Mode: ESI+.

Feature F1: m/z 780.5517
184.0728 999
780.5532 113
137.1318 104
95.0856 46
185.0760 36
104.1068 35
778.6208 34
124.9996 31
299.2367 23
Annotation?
Level 3: PC 36:5 | C44H78NO8P | [M+H]+. Eluted at 17.9 min.
Annotated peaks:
95.0856 C7H11+
184.0728 C5H15NO4P+
780.5532 C44H79NO8P+ precursor

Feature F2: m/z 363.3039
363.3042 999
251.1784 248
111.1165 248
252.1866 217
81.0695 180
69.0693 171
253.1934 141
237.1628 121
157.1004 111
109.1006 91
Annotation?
Ion formula C27H39+; adduct and structure open. Class: Steroids and steroid derivatives. (p = 0.95). Eluted at 17.5 min.
Annotated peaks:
69.0693 C5H9+
81.0695 C6H9+
109.1006 C8H13+
111.1165 C8H15+
157.1004 C12H13+
237.1628 C18H21+
251.1784 C19H23+
253.1934 C19H25+
363.3042 C27H39+ precursor

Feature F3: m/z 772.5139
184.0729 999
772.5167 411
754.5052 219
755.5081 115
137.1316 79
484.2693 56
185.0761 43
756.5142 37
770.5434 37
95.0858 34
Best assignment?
Lipid PS 35:3 (C41H74NO10P, [M+H]+); chains and positions are not fixed. (p = 0.91). Eluted at 15.9 min.
Annotated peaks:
184.0729 C5H15NO4P+
484.2693 C21H43NO9P+
754.5052 C41H73NO9P+
772.5167 C41H75NO10P+ precursor

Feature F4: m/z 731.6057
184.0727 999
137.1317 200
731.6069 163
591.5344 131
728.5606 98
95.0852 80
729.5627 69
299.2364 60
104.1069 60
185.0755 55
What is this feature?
SM 36:1;O2, C41H83N2O6P, [M+H]+; sphingomyelin by its class-specific fragments. Sum composition; the individual chains are not resolved. Eluted at 17.7 min.
Annotated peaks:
95.0852 C7H11+
104.1069 C5H14NO+
184.0727 C5H15NO4P+
299.2364 C21H31O+
731.6069 C41H84N2O6P+ precursor

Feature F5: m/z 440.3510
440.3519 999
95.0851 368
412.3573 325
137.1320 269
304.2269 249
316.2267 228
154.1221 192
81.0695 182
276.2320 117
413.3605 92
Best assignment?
Ion formula C29H46NO2+; adduct and structure open. (p = 0.95). Eluted at 15.9 min.
Annotated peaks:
81.0695 C6H9+
95.0851 C7H11+
154.1221 C9H16NO+
276.2320 C18H30NO+
304.2269 C19H30NO2+
316.2267 C20H30NO2+
412.3573 C28H46NO+
440.3519 C29H46NO2+ precursor

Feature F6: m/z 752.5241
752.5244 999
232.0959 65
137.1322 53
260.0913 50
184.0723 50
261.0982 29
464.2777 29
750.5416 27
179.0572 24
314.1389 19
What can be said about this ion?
PC 34:5, C42H74NO8P, [M+H]+; phosphatidylcholine by its class-specific fragments. Eluted at 16.1 min.
Annotated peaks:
184.0723 C5H15NO4P+
260.0913 C14H14NO4+
314.1389 C18H20NO4+
464.2777 C22H43NO7P+
752.5244 C42H75NO8P+ precursor

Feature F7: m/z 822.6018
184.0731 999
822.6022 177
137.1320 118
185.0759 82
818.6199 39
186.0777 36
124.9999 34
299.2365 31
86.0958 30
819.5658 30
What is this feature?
Tentative composition C47H85NO8P+. Eluted at 17.4 min.
Annotated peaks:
184.0731 C5H15NO4P+
822.6022 C47H85NO8P+ precursor

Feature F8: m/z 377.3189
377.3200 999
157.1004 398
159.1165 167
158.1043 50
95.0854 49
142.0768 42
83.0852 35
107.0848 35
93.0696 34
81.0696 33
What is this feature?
Ion formula C28H41+; adduct and structure open. (p = 0.92). Eluted at 15.8 min.
Annotated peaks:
81.0696 C6H9+
83.0852 C6H11+
93.0696 C7H9+
95.0854 C7H11+
107.0848 C8H11+
157.1004 C12H13+
159.1165 C12H15+
377.3200 C28H41+ precursor

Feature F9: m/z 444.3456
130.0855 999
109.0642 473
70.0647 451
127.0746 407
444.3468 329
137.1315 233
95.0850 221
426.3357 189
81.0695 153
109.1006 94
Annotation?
Ion formula C28H46NO3+; adduct and structure open. (p = 0.97). Eluted at 15.0 min.
Annotated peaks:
70.0647 C4H8N+
81.0695 C6H9+
95.0850 C7H11+
109.0642 C7H9O+
109.1006 C8H13+
127.0746 C7H11O2+
130.0855 C6H12NO2+
426.3357 C28H44NO2+
444.3468 C28H46NO3+ precursor

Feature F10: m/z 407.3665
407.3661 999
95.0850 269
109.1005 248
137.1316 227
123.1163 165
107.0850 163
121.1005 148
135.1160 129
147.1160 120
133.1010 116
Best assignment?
Ion formula C30H47+; adduct and structure open. (p = 0.97). Eluted at 16.2 min.
Annotated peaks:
95.0850 C7H11+
107.0850 C8H11+
109.1005 C8H13+
121.1005 C9H13+
123.1163 C9H15+
133.1010 C10H13+
135.1160 C10H15+
147.1160 C11H15+
407.3661 C30H47+ precursor

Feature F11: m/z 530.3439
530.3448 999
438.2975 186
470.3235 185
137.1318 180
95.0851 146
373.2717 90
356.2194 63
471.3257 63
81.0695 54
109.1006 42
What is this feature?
Ion C29H49NNaO6+, likely [M+Na]+ of C29H49NO6; structure open. (p = 0.98). Eluted at 14.5 min.
Annotated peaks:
81.0695 C6H9+
95.0851 C7H11+
109.1006 C8H13+
356.2194 C20H31NNaO3+
470.3235 C27H45NNaO4+
530.3448 C29H49NNaO6+ precursor

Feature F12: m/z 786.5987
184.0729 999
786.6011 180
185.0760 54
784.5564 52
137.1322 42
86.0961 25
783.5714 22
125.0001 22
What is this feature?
phosphatidylcholine; PC 36:2; C44H84NO8P; [M+H]+. Eluted at 16.9 min.
Annotated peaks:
184.0729 C5H15NO4P+
786.6011 C44H85NO8P+ precursor

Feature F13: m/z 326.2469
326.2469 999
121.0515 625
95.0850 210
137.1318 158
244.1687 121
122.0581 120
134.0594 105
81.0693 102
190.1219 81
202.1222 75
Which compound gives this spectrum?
Ion C22H32NO+, likely [M+H]+ of C22H31NO; structure open. (p = 0.96). Eluted at 14.4 min.
Ranked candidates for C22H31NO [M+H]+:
4-(3,7,11-trimethyldodeca-2,6,10-trienylamino)benzaldehyde, CC(C)=CCCC(C)=CCCC(C)=CCNc1ccc(C=O)cc1, p=0.18
CC(C)=CCCC(C)=CCCC(C)=CCNc1cccc(C=O)c1, p=0.04
none of these, p=0.78
Annotated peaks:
81.0693 C6H9+
95.0850 C7H11+
134.0594 C8H8NO+
190.1219 C12H16NO+
202.1222 C13H16NO+
244.1687 C16H22NO+
326.2469 C22H32NO+ precursor

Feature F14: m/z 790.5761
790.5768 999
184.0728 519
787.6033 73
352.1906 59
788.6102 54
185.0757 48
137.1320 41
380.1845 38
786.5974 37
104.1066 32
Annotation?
Lipid: PC O-38:7 (C46H80NO7P, [M+H]+). Eluted at 17.3 min.
Annotated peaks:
104.1066 C5H14NO+
184.0728 C5H15NO4P+
790.5768 C46H81NO7P+ precursor

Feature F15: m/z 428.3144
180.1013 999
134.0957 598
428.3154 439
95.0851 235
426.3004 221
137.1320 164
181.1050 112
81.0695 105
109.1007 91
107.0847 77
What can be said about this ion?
Ion C27H42NO3+, likely [M+H]+ of C27H41NO3; structure open. Class: Macrolide lactams. (p = 0.95). Eluted at 15.2 min.
Ranked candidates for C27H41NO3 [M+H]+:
C=CCCCC1CC(C)CCC(C)CC(C)C(=O)N(C)C(Cc2ccccc2)C(=O)O1, p=0.16
none of these, p=0.84
Annotated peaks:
81.0695 C6H9+
95.0851 C7H11+
107.0847 C8H11+
109.1007 C8H13+
134.0957 C9H12N+
180.1013 C10H14NO2+
428.3154 C27H42NO3+ precursor

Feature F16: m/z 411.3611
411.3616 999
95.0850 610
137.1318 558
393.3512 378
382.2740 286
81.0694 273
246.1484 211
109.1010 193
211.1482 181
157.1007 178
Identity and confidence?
Ion formula C29H47O+; adduct and structure open. Class: Steroids and steroid derivatives. (p = 0.96). Eluted at 14.6 min.
Annotated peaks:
81.0694 C6H9+
95.0850 C7H11+
109.1010 C8H13+
157.1007 C12H13+
211.1482 C16H19+
393.3512 C29H45+
411.3616 C29H47O+ precursor

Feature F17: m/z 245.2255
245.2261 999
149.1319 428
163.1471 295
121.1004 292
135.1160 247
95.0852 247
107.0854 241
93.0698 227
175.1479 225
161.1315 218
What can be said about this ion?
Ion formula C18H29+; adduct and structure open. (p = 1.00). Eluted at 15.2 min.
Annotated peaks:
93.0698 C7H9+
95.0852 C7H11+
107.0854 C8H11+
121.1004 C9H13+
135.1160 C10H15+
149.1319 C11H17+
161.1315 C12H17+
163.1471 C12H19+
175.1479 C13H19+
245.2261 C18H29+ precursor

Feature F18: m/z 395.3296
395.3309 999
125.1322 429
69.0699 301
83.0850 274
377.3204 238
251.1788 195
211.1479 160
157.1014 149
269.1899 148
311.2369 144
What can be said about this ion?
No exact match. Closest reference: Ergosterol, CC(C)C(C)C=CC(C)C1CCC2C3=CC=C4CC(O)CCC4(C)C3CCC21C ([M+H]+ 397.3465), shifted by -2.0157 (-H2). That gives C28H42O ([M+H]+). Likely change: two fewer hydrogens (one more ring or double bond). The link is tentative. Eluted at 15.8 min.
Annotated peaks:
69.0699 C5H9+
83.0850 C6H11+
125.1322 C9H17+
157.1014 C12H13+
211.1479 C16H19+
251.1788 C19H23+
269.1899 C19H25O+
311.2369 C22H31O+
377.3204 C28H41+
395.3309 C28H43O+ precursor

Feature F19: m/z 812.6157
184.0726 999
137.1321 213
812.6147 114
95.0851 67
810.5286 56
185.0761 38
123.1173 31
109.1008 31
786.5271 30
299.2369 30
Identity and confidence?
Level 3: PC 38:3 | C46H86NO8P | [M+H]+. Eluted at 18.2 min.
Annotated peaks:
95.0851 C7H11+
184.0726 C5H15NO4P+
812.6147 C46H87NO8P+ precursor

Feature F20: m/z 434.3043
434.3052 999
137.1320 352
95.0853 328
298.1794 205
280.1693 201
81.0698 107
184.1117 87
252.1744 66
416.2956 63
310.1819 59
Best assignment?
Ion formula C29H40NO2+; adduct and structure open. (p = 0.94). Eluted at 17.4 min.
Annotated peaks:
81.0698 C6H9+
95.0853 C7H11+
184.1117 C13H14N+
252.1744 C18H22N+
280.1693 C19H22NO+
298.1794 C19H24NO2+
310.1819 C20H24NO2+
416.2956 C29H38NO+
434.3052 C29H40NO2+ precursor

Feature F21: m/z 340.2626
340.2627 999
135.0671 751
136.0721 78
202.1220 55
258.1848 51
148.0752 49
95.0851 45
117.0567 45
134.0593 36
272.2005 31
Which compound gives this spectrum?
Ion C23H34NO+, likely [M+H]+ of C23H33NO; structure open. Class: Prenol lipids. (p = 0.92). Eluted at 16.0 min.
Annotated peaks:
95.0851 C7H11+
134.0593 C8H8NO+
148.0752 C9H10NO+
202.1220 C13H16NO+
258.1848 C17H24NO+
272.2005 C18H26NO+
340.2627 C23H34NO+ precursor

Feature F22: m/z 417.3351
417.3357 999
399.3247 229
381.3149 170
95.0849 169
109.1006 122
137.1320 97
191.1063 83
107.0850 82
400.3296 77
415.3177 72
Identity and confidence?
Ion formula C27H45O3+; adduct and structure open. Class: Steroids and steroid derivatives. (p = 1.00). Eluted at 16.0 min.
Annotated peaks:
95.0849 C7H11+
107.0850 C8H11+
109.1006 C8H13+
191.1063 C12H15O2+
381.3149 C27H41O+
399.3247 C27H43O2+
417.3357 C27H45O3+ precursor

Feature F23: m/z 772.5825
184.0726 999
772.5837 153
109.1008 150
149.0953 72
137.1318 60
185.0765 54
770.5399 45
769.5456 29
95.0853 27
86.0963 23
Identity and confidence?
Ion formula C43H83NO8P+; adduct and structure open. Class: Glycerophospholipids. (p = 1.00). Eluted at 15.3 min.
Annotated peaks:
109.1008 C8H13+
149.0953 C10H13O+
184.0726 C5H15NO4P+
772.5837 C43H83NO8P+ precursor

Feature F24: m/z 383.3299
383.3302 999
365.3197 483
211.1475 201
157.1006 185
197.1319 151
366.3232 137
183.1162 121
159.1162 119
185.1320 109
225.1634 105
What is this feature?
Ion formula C27H43O+; adduct and structure open. Class: Steroids and steroid derivatives. (p = 1.00). Eluted at 15.7 min.
Ranked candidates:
CC(C)CCCC(C)C1CC=C2C3=C(CCC21C)C1(C)CCC(O)CC1=CC3 as [M+H]+, p=0.08
CC(C)CCCC(C)C1CCC2C3C(O)C=C4CC(O)CCC4(C)C3CC(O)C12C as [M+H-2H2O]+, p=0.06
none of these, p=0.86
Annotated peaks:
157.1006 C12H13+
159.1162 C12H15+
183.1162 C14H15+
185.1320 C14H17+
197.1319 C15H17+
211.1475 C16H19+
225.1634 C17H21+
365.3197 C27H41+
383.3302 C27H43O+ precursor

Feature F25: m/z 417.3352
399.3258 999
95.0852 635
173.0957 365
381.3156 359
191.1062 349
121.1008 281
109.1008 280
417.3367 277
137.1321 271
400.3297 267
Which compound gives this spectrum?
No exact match. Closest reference: Deoxycholic acid, CC(CCC(=O)O)C1CCC2C3CCC4CC(O)CCC4(C)C3CC(O)C12C ([M+H-H2O]+ 375.2894), shifted by +42.0470 (+C3H6). That gives C27H45O3+. The formula is firmer than the structure. Eluted at 14.2 min.
Annotated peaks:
95.0852 C7H11+
109.1008 C8H13+
121.1008 C9H13+
381.3156 C27H41O+
399.3258 C27H43O2+
417.3367 C27H45O3+ precursor

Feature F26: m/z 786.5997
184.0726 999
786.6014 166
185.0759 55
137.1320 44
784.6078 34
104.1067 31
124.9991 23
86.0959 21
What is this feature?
Fragments are those of a phosphatidylcholine. Mass fits PC 36:2, C44H84NO8P, as [M+H]+. Only the total of carbons and double bonds is known. Eluted at 17.6 min.
Annotated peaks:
184.0726 C5H15NO4P+
786.6014 C44H85NO8P+ precursor

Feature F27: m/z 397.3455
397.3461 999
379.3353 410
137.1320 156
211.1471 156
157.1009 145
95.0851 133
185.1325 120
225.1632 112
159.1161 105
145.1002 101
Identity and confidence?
Ion formula C28H45O+; adduct and structure open. Class: Steroids and steroid derivatives. (p = 1.00). Eluted at 16.3 min.
Annotated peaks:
95.0851 C7H11+
145.1002 C11H13+
157.1009 C12H13+
159.1161 C12H15+
185.1325 C14H17+
211.1471 C16H19+
225.1632 C17H21+
379.3353 C28H43+
397.3461 C28H45O+ precursor

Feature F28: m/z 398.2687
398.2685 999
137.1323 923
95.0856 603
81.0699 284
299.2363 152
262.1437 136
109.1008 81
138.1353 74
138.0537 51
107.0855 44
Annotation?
Ion C25H36NO3+, likely [M+H]+ of C25H35NO3; structure open. Class: Prenol lipids. (p = 0.76). Eluted at 24.8 min.
Annotated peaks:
81.0699 C6H9+
95.0856 C7H11+
107.0855 C8H11+
109.1008 C8H13+
138.0537 C7H8NO2+
262.1437 C15H20NO3+
299.2363 C21H31O+
398.2685 C25H36NO3+ precursor

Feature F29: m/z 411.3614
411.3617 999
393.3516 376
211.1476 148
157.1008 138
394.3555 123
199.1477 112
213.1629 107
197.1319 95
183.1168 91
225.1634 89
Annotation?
Ion formula C29H47O+; adduct and structure open. Class: Steroids and steroid derivatives. (p = 0.99). Eluted at 16.9 min.
Annotated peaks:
157.1008 C12H13+
183.1168 C14H15+
197.1319 C15H17+
199.1477 C15H19+
211.1476 C16H19+
213.1629 C16H21+
225.1634 C17H21+
393.3516 C29H45+
411.3617 C29H47O+ precursor

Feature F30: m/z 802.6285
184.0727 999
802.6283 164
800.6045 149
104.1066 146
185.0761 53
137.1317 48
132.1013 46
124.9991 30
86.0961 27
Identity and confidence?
Fragments are those of a phosphatidylcholine. Mass fits PC 37:1, C45H88NO8P, as [M+H]+. Eluted at 17.7 min.
Annotated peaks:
104.1066 C5H14NO+
132.1013 C6H14NO2+
184.0727 C5H15NO4P+
802.6283 C45H89NO8P+ precursor

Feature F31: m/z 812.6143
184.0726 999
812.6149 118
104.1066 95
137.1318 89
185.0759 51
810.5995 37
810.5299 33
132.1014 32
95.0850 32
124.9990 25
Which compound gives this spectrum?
PC 38:3, C46H86NO8P, [M+H]+; phosphatidylcholine by its class-specific fragments. Eluted at 17.7 min.
Annotated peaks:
104.1066 C5H14NO+
184.0726 C5H15NO4P+
812.6149 C46H87NO8P+ precursor

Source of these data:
Sample origin: Dictyonella (sponge)
Setting: Solomon Islands
Extract: dichloromethane-methanol (1:1)
Method: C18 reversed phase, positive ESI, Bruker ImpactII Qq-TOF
Material: frozen sponge tissue
Title: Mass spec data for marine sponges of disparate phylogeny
